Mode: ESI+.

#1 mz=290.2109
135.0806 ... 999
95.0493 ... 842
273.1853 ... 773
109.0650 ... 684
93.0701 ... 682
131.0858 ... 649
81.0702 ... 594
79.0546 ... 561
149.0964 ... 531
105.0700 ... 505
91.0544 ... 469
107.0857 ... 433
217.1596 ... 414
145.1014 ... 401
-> The ion is C18H28NO2+. Observed at 11.9 min.

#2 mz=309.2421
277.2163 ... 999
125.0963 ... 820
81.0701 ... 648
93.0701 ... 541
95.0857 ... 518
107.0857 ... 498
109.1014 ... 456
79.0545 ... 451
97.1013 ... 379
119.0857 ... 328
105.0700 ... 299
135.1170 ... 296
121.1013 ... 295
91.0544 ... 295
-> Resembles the [M+H-H2O]+ spectrum of FA 18:3;O2 (m/z 293.2111); the precursor differs by +CH4. (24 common, 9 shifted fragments) Ion formula C19H33O3+. The formula is firmer than the structure. Observed at 12.5 min.

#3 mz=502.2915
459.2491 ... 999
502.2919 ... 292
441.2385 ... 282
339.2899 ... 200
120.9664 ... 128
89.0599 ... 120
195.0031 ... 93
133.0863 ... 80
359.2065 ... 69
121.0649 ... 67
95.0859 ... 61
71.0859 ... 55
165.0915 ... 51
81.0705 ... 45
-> C23H46NO7P, [M+Na]+: LPE 18:1 or an isomer (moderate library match). Compound class: lysophosphatidylethanolamine. Observed at 13.0 min.

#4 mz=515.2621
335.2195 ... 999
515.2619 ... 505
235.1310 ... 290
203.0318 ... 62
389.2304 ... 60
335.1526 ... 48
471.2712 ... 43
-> Ion C27H40NaO8+, likely [M+Na]+ of C27H40O8; structure open. Observed at 10.7 min.

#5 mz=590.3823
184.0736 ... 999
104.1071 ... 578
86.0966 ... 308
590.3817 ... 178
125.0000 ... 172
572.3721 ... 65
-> Ion C30H57NO8P+, likely [M+H]+ of C30H56NO8P; structure open. Likely class: Glycerophospholipids. Observed at 13.6 min.
Possible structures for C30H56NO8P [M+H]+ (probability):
- CCCCCc1oc(CCCCCCCCCCC(=O)OCC(O)COP(=O)([O-])OCC[N+](C)(C)C)c(C)c1C (in silico) 0.14
- CCCCCc1oc(CCCCCCCCCCC(=O)OC(CO)COP(=O)([O-])OCC[N+](C)(C)C)c(C)c1C (in silico) 0.06
- not listed 0.80

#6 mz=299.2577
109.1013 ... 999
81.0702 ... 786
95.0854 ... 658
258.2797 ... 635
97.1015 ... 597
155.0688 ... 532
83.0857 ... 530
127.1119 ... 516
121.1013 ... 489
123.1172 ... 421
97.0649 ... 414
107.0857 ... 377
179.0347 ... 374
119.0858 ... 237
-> Ion C18H35O3+, likely [M+H]+ of C18H34O3; structure open. Observed at 13.2 min.

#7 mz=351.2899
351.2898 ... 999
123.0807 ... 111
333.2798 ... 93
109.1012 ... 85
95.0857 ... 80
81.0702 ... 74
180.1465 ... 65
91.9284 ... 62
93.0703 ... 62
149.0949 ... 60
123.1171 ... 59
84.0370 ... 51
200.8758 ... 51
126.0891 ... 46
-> The ion is C22H39O3+. Observed at 14.8 min.

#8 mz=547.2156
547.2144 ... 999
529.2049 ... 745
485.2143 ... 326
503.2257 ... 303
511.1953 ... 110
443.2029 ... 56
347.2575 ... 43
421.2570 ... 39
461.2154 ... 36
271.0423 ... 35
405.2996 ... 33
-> Ion C26H36NaO11+, likely [M+Na]+ of C26H36O11; structure open. Observed at 10.3 min.

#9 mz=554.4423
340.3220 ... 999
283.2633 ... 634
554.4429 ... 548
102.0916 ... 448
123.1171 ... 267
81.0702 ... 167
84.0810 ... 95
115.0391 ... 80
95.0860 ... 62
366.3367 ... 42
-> The ion is C32H60NO6+. Likely class: Fatty Acyls. Observed at 11.8 min.

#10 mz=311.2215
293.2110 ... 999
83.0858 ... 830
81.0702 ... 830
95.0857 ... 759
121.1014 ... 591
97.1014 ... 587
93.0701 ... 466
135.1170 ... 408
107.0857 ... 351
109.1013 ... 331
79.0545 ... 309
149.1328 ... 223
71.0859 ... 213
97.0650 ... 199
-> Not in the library, but it fragments like FA 18:2;O offset by +13.9793 = +O -H2. (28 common, 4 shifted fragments) Likely C18H30O4, observed as [M+H]+. Treat the relationship as a lead only. Observed at 11.7 min.

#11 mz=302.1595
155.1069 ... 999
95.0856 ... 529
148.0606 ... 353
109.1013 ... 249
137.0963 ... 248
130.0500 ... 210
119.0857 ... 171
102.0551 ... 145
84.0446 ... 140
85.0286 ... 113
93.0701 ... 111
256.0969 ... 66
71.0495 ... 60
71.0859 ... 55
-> Ion C14H24NO6+, likely [M+H]+ of C14H23NO6; structure open. Likely class: Carboxylic acids and derivatives. Observed at 10.5 min.

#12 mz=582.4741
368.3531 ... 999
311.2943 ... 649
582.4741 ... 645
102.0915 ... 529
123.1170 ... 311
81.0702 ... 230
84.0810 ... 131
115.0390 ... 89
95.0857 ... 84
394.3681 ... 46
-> The ion is C34H64NO6+. Observed at 12.5 min.

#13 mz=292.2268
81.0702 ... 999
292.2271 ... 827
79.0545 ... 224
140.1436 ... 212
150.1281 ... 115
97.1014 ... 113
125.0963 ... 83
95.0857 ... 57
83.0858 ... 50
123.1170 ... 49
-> Ion formula probably C18H30NO2+. Observed at 12.3 min.

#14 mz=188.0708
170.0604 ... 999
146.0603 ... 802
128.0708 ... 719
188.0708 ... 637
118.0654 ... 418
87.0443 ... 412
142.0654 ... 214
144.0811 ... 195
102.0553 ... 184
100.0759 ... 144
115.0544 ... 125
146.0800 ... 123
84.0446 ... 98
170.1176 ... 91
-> The ion is C11H10NO2+. Observed at 15.6 min.

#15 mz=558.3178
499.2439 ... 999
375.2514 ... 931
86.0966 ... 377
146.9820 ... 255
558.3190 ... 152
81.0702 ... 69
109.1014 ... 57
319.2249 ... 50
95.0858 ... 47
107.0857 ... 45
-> Ion C26H50NNaO8P+, likely [M+Na]+ of C26H50NO8P; structure open. Observed at 10.8 min.

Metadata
Sample origin: Solanum lycopersicum
Instrument: Q Exactive
Material: Placenta
Extract: methanol-water (1:1)
Method: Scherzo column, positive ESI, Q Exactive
Project: Tomato Endophyte Positive Mode
